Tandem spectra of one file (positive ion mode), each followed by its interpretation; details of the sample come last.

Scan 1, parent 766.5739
146.9817 (80), 184.0735 (999), 185.0764 (37), 279.2661 (25), 707.4982 (114, C41H72O7P+ (loss of C3H9N)), 708.5028 (59), 709.5106 (36), 766.5737 (109, precursor)
Best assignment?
Composition C44H81NO7P+; not identified further. Class: Glycerophospholipids. Estimated probability 1.00. tR 634 s.

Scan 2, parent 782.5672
146.9814 (350), 184.0739 (999), 185.0784 (105), 459.2514 (94, C23H40O7P+), 502.2886 (106, C23H46NNaO7P+), 577.5224 (106), 599.5037 (149), 600.5005 (67), 721.5172 (76, C40H75NaO7P+ (loss of C2H7NO)), 722.5091 (63, C39H74NNaO7P+ (loss of C3H8O)), 723.4948 (181, C39H73NaO8P+ (loss of C3H9N)), 724.4943 (92), 780.5806 (78), 782.5663 (453, precursor)
Annotation?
Composition C42H82NNaO8P+; not identified further. Class: Glycerophospholipids. Estimated probability 0.97. tR 630 s.

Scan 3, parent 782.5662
146.9829 (482), 184.0734 (999), 459.2484 (74), 502.2918 (73), 577.5136 (100), 578.5256 (69), 599.4957 (141), 600.5054 (56), 721.5111 (70, C40H75NaO7P+ (loss of C2H7NO)), 723.4966 (201, C39H73NaO8P+ (loss of C3H9N)), 724.4947 (93), 779.5756 (54), 780.5901 (106), 782.5690 (299, precursor)
What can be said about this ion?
Composition C42H82NNaO8P+; not identified further. Class: Glycerophospholipids. Estimated probability 0.97. tR 631 s.

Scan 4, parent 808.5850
146.9817 (235), 184.0730 (999), 185.0750 (74), 207.9986 (218, C3H8NNaO6P+), 603.5365 (105, C39H71O4+), 605.5538 (127), 625.5199 (118), 627.5363 (55), 747.5266 (83, C42H77NaO7P+ (loss of C2H7NO)), 748.5300 (76), 749.5079 (180, C41H75NaO8P+ (loss of C3H9N)), 750.5132 (54), 806.5935 (138), 808.5857 (315, precursor)
Which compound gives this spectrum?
Composition C44H84NNaO8P+; not identified further. Class: Glycerophospholipids. This ion alone may not settle the call. Estimated probability 0.93. tR 626 s.

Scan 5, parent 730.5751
121.1019 (40, C9H13+), 135.1164 (42, C10H15+), 184.0728 (121), 247.2420 (33), 265.2514 (34), 294.3164 (70, C20H40N+), 307.2996 (92, C21H39O+), 308.2975 (61), 339.2899 (999, C21H39O3+), 340.2930 (258), 392.2937 (150), 393.2948 (40), 589.5582 (85, C39H73O3+ (loss of C2H8NO4P)), 590.5605 (35)
Best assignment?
Composition C41H81NO7P+; not identified further. Class: Glycerophospholipids. Estimated probability 0.99. tR 614 s.

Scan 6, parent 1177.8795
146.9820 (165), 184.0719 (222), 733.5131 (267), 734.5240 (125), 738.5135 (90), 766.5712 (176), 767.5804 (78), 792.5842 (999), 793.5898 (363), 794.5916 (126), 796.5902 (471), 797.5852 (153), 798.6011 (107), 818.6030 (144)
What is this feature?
No confident match or formula. tR 620 s.

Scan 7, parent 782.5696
86.0961 (51, C5H12N+), 146.9815 (432), 184.0733 (999), 185.0777 (50), 577.5189 (87), 599.5027 (151), 600.5049 (91), 720.5047 (79), 721.5140 (146, C40H75NaO7P+ (loss of C2H7NO)), 723.4927 (171, C39H73NaO8P+ (loss of C3H9N)), 724.4993 (83), 766.5767 (47), 780.5815 (146), 782.5651 (294, precursor)
Identity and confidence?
Composition C42H82NNaO8P+; not identified further. Class: Glycerophospholipids. Estimated probability 0.97. tR 598 s.

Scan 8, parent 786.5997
86.0984 (58), 146.9817 (565), 184.0735 (999), 185.0775 (58), 307.2999 (120, C21H39O+), 587.5377 (105, C39H71O3+ (loss of C5H14NO5P)), 605.5485 (247, C39H73O4+ (loss of C5H12NO4P)), 606.5504 (71), 609.5233 (64), 733.5135 (624), 783.1863 (59), 783.5687 (67), 784.1870 (57), 786.5969 (55, precursor)
Which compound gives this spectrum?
Composition C44H85NO8P+; not identified further. Class: Glycerophospholipids. Estimated probability 0.98. tR 628 s.

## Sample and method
Instrument: maXis
Method: C18 RP-UHPLC, positive ESI, maXis Impact
Run type: blank
Project: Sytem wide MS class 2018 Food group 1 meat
